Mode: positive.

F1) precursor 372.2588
87.044 75 <C4H7O2+>
89.059 999 <C4H9O2+>
103.038 168 <C4H7O3+>
107.070 90 <C4H11O3+>
117.054 39
122.070 48
123.078 42
133.086 766 <C6H13O3+>
147.064 38
177.112 125 <C8H17O4+ (loss of C8H21NO4)>
239.148 32
294.096 34
327.198 34
Identity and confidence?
Likely formula C16H34O8 ([M+NH4]+, ion C16H38NO8+). (p = 0.90). tR 4.1 min.

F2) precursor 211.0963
53.038 76 <C4H5+ (loss of C7H10O4)>
71.049 445 <C4H7O+ (loss of C7H8O3)>
81.033 999 <C5H5O+ (loss of C6H10O3)>
113.059 419 <C6H9O2+ (loss of C5H6O2)>
211.097 61 <C11H15O4+ precursor>
What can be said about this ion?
Ion formula C11H15O4+; adduct and structure open. (p = 1.00). tR 4.3 min.

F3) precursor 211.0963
53.039 47 <C4H5+ (loss of C7H10O4)>
71.049 437 <C4H7O+ (loss of C7H8O3)>
81.033 999 <C5H5O+ (loss of C6H10O3)>
113.059 427 <C6H9O2+ (loss of C5H6O2)>
211.097 83 <C11H15O4+ precursor>
Identity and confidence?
Ion formula C11H15O4+; adduct and structure open. (p = 1.00). tR 4.1 min.

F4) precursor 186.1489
72.044 15
83.085 116 <C6H11+ (loss of C4H9NO2)>
90.055 70 <C3H8NO2+ (loss of C7H12)>
104.070 438 <C4H10NO2+ (loss of C6H10)>
112.112 265 <C7H14N+ (loss of C3H6O2)>
130.159 29 <C8H20N+ (loss of C2O2)>
186.149 999 <C10H20NO2+ precursor>
What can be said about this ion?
Ion formula C10H20NO2+; adduct and structure open. Class: Carboxylic acids and derivatives. (p = 1.00). tR 2.1 min.

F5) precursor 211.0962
53.038 66 <C4H5+ (loss of C7H10O4)>
71.049 433 <C4H7O+ (loss of C7H8O3)>
81.033 999 <C5H5O+ (loss of C6H10O3)>
113.059 417 <C6H9O2+ (loss of C5H6O2)>
211.097 68 <C11H15O4+ precursor>
Best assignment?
Ion formula C11H15O4+; adduct and structure open. (p = 1.00). tR 4.4 min.

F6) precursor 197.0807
53.038 57 <C4H5+ (loss of C6H8O4)>
81.033 999 <C5H5O+ (loss of C5H8O3)>
99.044 342 <C5H7O2+ (loss of C5H6O2)>
138.066 73
179.106 62
197.081 173 <C10H13O4+ precursor>
Identity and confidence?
Ion formula C10H13O4+; adduct and structure open. (p = 0.99). tR 2.1 min.

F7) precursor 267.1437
59.049 118 <C3H7O+>
87.044 37 <C4H7O2+ (loss of C7H16O5)>
89.059 185 <C4H9O2+ (loss of C7H14O5)>
117.054 999 <C5H9O3+ (loss of C6H14O4)>
133.086 74 <C6H13O3+ (loss of C5H10O4)>
What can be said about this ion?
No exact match. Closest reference: 2,5,8,11,14-Pentaoxahexadecan-16-ol, COCCOCCOCCOCCOCCO ([M+H]+ 253.1646), shifted by +13.9793 (+O -H2). Formula C11H22O7, [M+H]+. The formula is firmer than the structure. tR 4.1 min.

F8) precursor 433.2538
81.069 37
86.060 44 <C4H8NO+>
95.085 88 <C7H11+>
99.080 64 <C6H11O+>
123.080 64 <C8H11O+>
140.107 47 <C8H14NO+>
155.106 140 <C9H15O2+>
172.133 108 <C9H18NO2+>
173.117 45 <C9H17O3+>
226.143 39
240.159 39
244.117 34
258.169 999 <C13H24NO4+ (loss of C7H13NO4)>
433.252 48 <C20H37N2O8+ precursor>
Annotation?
Best formula C20H36N2O8 as [M+H]+; not identified further. tR 3.9 min.

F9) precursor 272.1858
58.065 457 <C3H8N+>
81.070 54 <C6H9+ (loss of C8H17NO4)>
84.080 75 <C5H10N+ (loss of C9H16O4)>
115.039 91 <C5H7O3+ (loss of C9H19NO)>
123.117 475 <C9H15+ (loss of C5H11NO4)>
133.049 28 <C5H9O4+ (loss of C9H17N)>
140.143 144 <C9H18N+ (loss of C5H8O4)>
204.123 26 <C9H18NO4+ (loss of C5H8)>
272.185 999 <C14H26NO4+ precursor>
What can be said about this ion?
Likely formula C14H25NO4 ([M+H]+, ion C14H26NO4+). (p = 0.96). tR 3.5 min.
Structure candidates for C14H25NO4 [M+H]+, most likely first: COC(=O)CCC(=O)OC1CC(C)(C)NC(C)(C)C1 25% | CC1(C)CC(OC(=O)CCCC(=O)O)CC(C)(C)N1 23% | CC(CC(=O)OC1CC(C)(C)NC(C)(C)C1)C(=O)O 4% | not listed 48%

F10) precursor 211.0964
53.038 61 <C4H5+ (loss of C7H10O4)>
71.049 450 <C4H7O+ (loss of C7H8O3)>
81.033 999 <C5H5O+ (loss of C6H10O3)>
113.059 425 <C6H9O2+ (loss of C5H6O2)>
211.096 64 <C11H15O4+ precursor>
What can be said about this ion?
Ion formula C11H15O4+; adduct and structure open. (p = 1.00). tR 3.6 min.

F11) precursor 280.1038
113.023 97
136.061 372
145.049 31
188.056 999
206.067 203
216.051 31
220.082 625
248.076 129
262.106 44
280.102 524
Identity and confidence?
No confident match or formula. tR 3.9 min.

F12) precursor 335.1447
59.049 48 <C3H7O+>
86.060 64 <C4H8NO+>
88.039 59 <C3H6NO2+>
100.076 75 <C5H10NO+>
102.055 477 <C4H8NO2+>
114.055 105 <C5H8NO2+>
128.071 557 <C6H10NO2+>
146.081 405 <C6H12NO3+ (loss of C7H11NO5)>
174.076 946 <C7H12NO4+ (loss of C6H11NO4)>
188.092 999 <C8H14NO4+ (loss of C5H9NO4)>
Which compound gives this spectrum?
Likely formula C13H22N2O8 ([M+H]+, ion C13H23N2O8+). Class: Carboxylic acids and derivatives. (p = 0.99). tR 3.2 min.
Structure candidates for C13H22N2O8 [M+H]+, most likely first: COC(=O)CN(CCN(CC(=O)OC)CC(=O)OC)CC(=O)O 31% | not listed 69%

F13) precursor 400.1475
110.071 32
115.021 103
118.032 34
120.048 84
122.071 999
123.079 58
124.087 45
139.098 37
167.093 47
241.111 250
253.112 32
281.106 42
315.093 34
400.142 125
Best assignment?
Not annotated. tR 2.1 min.

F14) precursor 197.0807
53.038 57 <C4H5+ (loss of C6H8O4)>
71.049 32
81.033 999 <C5H5O+ (loss of C5H8O3)>
99.044 346 <C5H7O2+ (loss of C5H6O2)>
138.066 78
179.106 62
197.081 171 <C10H13O4+ precursor>
What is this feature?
Ion formula C10H13O4+; adduct and structure open. (p = 0.99). tR 2.3 min.

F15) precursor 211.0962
53.039 48 <C4H5+ (loss of C7H10O4)>
71.049 431 <C4H7O+ (loss of C7H8O3)>
81.033 999 <C5H5O+ (loss of C6H10O3)>
113.059 436 <C6H9O2+ (loss of C5H6O2)>
211.099 61
Which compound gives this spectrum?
Ion formula C11H15O4+; adduct and structure open. (p = 1.00). tR 3.6 min.

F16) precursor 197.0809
53.039 53 <C4H5+ (loss of C6H8O4)>
71.049 32
81.033 999 <C5H5O+ (loss of C5H8O3)>
99.044 349 <C5H7O2+ (loss of C5H6O2)>
138.066 82
179.106 59
197.082 164 <C10H13O4+ precursor>
Identity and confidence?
Ion formula C10H13O4+; adduct and structure open. (p = 0.99). tR 2.1 min.

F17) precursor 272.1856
58.065 474 <C3H8N+>
59.068 15
71.049 30
81.033 86
81.070 65 <C6H9+ (loss of C8H17NO4)>
84.080 75 <C5H10N+ (loss of C9H16O4)>
113.059 93 <C6H9O2+ (loss of C8H17NO2)>
115.039 99 <C5H7O3+ (loss of C9H19NO)>
123.117 477 <C9H15+ (loss of C5H11NO4)>
124.120 36
133.049 29
140.143 160 <C9H18N+ (loss of C5H8O4)>
211.096 28
272.185 999 <C14H26NO4+ precursor>
Annotation?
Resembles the [M+H]+ spectrum of 2,2,6,6-Tetramethyl-4-piperidinyl methacrylate (C=C(C)C(=O)OC1CC(C)(C)NC(C)(C)C1, m/z 226.1802); the precursor differs by +CH2O2. That gives C14H25NO4 ([M+H]+). Treat the relationship as a lead only. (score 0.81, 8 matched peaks). tR 3.7 min.

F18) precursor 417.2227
86.060 59 <C4H8NO+>
95.085 125 <C7H11+>
99.080 79 <C6H11O+>
123.080 93 <C8H11O+>
128.070 66 <C6H10NO2+>
140.107 52 <C8H14NO+>
155.106 151 <C9H15O2+>
172.133 121 <C9H18NO2+>
173.117 53 <C9H17O3+>
226.143 45 <C12H20NO3+ (loss of C7H13NO5)>
228.086 98 <C10H14NO5+ (loss of C9H19NO3)>
240.159 77 <C13H22NO3+ (loss of C6H11NO5)>
258.169 999 <C13H24NO4+ (loss of C6H9NO4)>
399.213 51 <C19H31N2O7+ (loss of H2O)>
What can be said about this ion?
Tentative composition C19H33N2O8+. (p = 0.51). tR 4.0 min.

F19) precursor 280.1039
113.023 98 <C5H5O3+ (loss of C6H9N5O)>
136.062 376 <C5H6N5+ (loss of C6H8O4)>
188.056 999 <C8H6N5O+ (loss of C3H8O3)>
206.067 214 <C8H8N5O2+ (loss of C3H6O2)>
216.051 31
220.082 618 <C9H10N5O2+ (loss of C2H4O2)>
248.076 133
262.105 34
262.144 37
280.102 551 <C11H14N5O4+ precursor>
Which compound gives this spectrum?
Likely formula C11H13N5O4 ([M+H]+, ion C11H14N5O4+). Class: Carboxylic acids and derivatives. (p = 0.97). tR 3.9 min.
Structure candidates for C11H13N5O4 [M+H]+, most likely first: COC(=O)CC(Nc1ncnc2nc[nH]c12)C(=O)OC (in silico) 17% | not listed 83%

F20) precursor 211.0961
53.038 62 <C4H5+ (loss of C7H10O4)>
71.049 451 <C4H7O+ (loss of C7H8O3)>
81.033 999 <C5H5O+ (loss of C6H10O3)>
113.059 434 <C6H9O2+ (loss of C5H6O2)>
211.099 61
Which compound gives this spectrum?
Ion formula C11H15O4+; adduct and structure open. (p = 1.00). tR 3.8 min.

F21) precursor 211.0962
53.038 56 <C4H5+ (loss of C7H10O4)>
71.049 437 <C4H7O+ (loss of C7H8O3)>
81.033 999 <C5H5O+ (loss of C6H10O3)>
113.059 437 <C6H9O2+ (loss of C5H6O2)>
211.098 61 <C11H15O4+ precursor>
What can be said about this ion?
Ion formula C11H15O4+; adduct and structure open. (p = 1.00). tR 3.9 min.

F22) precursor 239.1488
89.059 999 <C4H9O2+ (loss of C6H14O4)>
107.070 77 <C4H11O3+ (loss of C6H12O3)>
133.086 319 <C6H13O3+ (loss of C4H10O3)>
221.115 31
Identity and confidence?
Ion formula C10H23O6+; adduct and structure open. Class: Organooxygen compounds. (p = 1.00). tR 2.8 min.

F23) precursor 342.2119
87.044 328 <C4H7O2+>
89.059 660 <C4H9O2+>
103.039 999 <C4H7O3+>
103.075 76 <C5H11O2+>
122.071 196
123.079 94
131.070 297 <C6H11O3+>
133.086 449 <C6H13O3+>
147.065 110 <C6H11O4+ (loss of C8H21NO4)>
163.097 101 <C7H15O4+ (loss of C7H17NO4)>
175.096 193 <C8H15O4+ (loss of C6H17NO4)>
177.111 143 <C8H17O4+ (loss of C6H15NO4)>
268.155 72
314.107 150
Identity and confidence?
Likely formula C14H28O8 ([M+NH4]+, ion C14H32NO8+). (p = 0.95). tR 3.8 min.
Structure candidates for C14H28O8 [M+NH4]+, most likely first: CCOC(=O)COCCOCCOCCOCCOCCO 50% | not listed 50%

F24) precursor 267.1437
59.049 110 <C3H7O+>
87.044 36 <C4H7O2+ (loss of C7H16O5)>
89.059 187 <C4H9O2+ (loss of C7H14O5)>
117.054 999 <C5H9O3+ (loss of C6H14O4)>
133.086 81 <C6H13O3+ (loss of C5H10O4)>
Which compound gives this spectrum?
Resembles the [M+H]+ spectrum of 2,5,8,11,14-Pentaoxahexadecan-16-ol (COCCOCCOCCOCCOCCO, m/z 253.1646); the precursor differs by +O -H2. So [M+H]+ of C11H22O7. Treat the relationship as a lead only. tR 4.3 min.

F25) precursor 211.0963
53.038 64 <C4H5+ (loss of C7H10O4)>
71.049 478 <C4H7O+ (loss of C7H8O3)>
81.033 999 <C5H5O+ (loss of C6H10O3)>
113.059 409 <C6H9O2+ (loss of C5H6O2)>
211.098 55 <C11H15O4+ precursor>
Annotation?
Ion formula C11H15O4+; adduct and structure open. (p = 1.00). tR 4.0 min.

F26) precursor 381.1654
130.065 219 <C9H8N+>
144.081 459 <C10H10N+>
156.081 900 <C11H10N+>
170.060 250 <C11H8NO+>
184.075 326 <C12H10NO+ (loss of C6H15NO6)>
202.086 507 <C12H12NO2+ (loss of C6H13NO5)>
212.070 173
216.102 290 <C13H14NO2+ (loss of C5H11NO5)>
243.113 581 <C14H15N2O2+ (loss of C4H10O5)>
244.096 999 <C14H14NO3+ (loss of C4H11NO4)>
258.112 437 <C15H16NO3+ (loss of C3H9NO4)>
276.123 227 <C15H18NO4+ (loss of C3H7NO3)>
294.133 238 <C15H20NO5+ (loss of C3H5NO2)>
346.128 226 <C18H20NO6+ (loss of H2O + NH3)>
Which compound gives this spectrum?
Formula C18H24N2O7 ([M+H]+), rings plus double bonds: 8. No structure assigned. tR 2.8 min.

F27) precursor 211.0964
53.038 62 <C4H5+ (loss of C7H10O4)>
71.049 435 <C4H7O+ (loss of C7H8O3)>
81.033 999 <C5H5O+ (loss of C6H10O3)>
113.059 426 <C6H9O2+ (loss of C5H6O2)>
211.095 78 <C11H15O4+ precursor>
Identity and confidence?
Ion formula C11H15O4+; adduct and structure open. (p = 1.00). tR 4.2 min.

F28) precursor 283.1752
89.059 999 <C4H9O2+ (loss of C8H18O5)>
107.070 85
133.086 395 <C6H13O3+ (loss of C6H14O4)>
177.112 36 <C8H17O4+ (loss of C4H10O3)>
265.123 74
Best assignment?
Level 3: C12H26O7 | [M+H]+ | Hexaethylene glycol or isomer | OCCOCCOCCOCCOCCOCCO. (Organooxygen compounds). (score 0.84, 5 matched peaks). tR 3.4 min.

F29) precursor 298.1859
87.044 282 <C4H7O2+>
89.059 512 <C4H9O2+>
103.039 999 <C4H7O3+ (loss of C8H21NO4)>
110.071 269
121.086 452 <C5H13O3+ (loss of C7H15NO4)>
122.071 230
123.080 255 <C8H11O+ (loss of C4H17NO6)>
124.087 361
131.070 512 <C6H11O3+ (loss of C6H17NO4)>
133.086 832 <C6H13O3+ (loss of C6H15NO4)>
207.123 397 <C9H19O5+ (loss of C3H9NO2)>
253.108 217
280.190 377
281.105 330
Identity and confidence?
Likely formula C12H24O7 ([M+NH4]+, ion C12H28NO7+). (p = 0.93). tR 2.9 min.
Structure candidates for C12H24O7 [M+NH4]+, most likely first: CCOC(=O)COCCOCCOCCOCCO 18% | not listed 82%

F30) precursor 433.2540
81.070 31
86.060 48 <C4H8NO+>
95.085 98 <C7H11+>
99.080 64 <C6H11O+>
123.080 78 <C8H11O+>
140.107 49 <C8H14NO+>
155.106 135 <C9H15O2+>
172.133 111 <C9H18NO2+>
173.117 46 <C9H17O3+>
226.143 40 <C12H20NO3+>
240.159 39
244.118 32
258.169 999 <C13H24NO4+ (loss of C7H13NO4)>
433.252 43 <C20H37N2O8+ precursor>
What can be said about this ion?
Best formula C20H36N2O8 as [M+H]+; not identified further. tR 3.9 min.

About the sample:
Source: Ostreopsis
Acquired on: LTQ Orbitrap Elite
Preparation in this study: Culture supernatant extracted by solid phase extraction on PPL at pH 2 or pH 8, eluted with methanol; LC-MS/MS on LTQ Orbitrap Elite, HCD 25 fragmentation in some runs.
Study design: Non-targeted LC-MS/MS of the exometabolome of an Ostreopsis dinoflagellate culture. Supernatant was extracted on PPL cartridges at pH 2 and pH 8 and compared with blanks and a palytoxin standard.
Sample: extract: PPL solid phase extraction at pH 2; material: culture supernatant
Title: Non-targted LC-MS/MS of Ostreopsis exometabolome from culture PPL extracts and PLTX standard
Keywords: Ostreopsis, DOM, exometabolome
Repository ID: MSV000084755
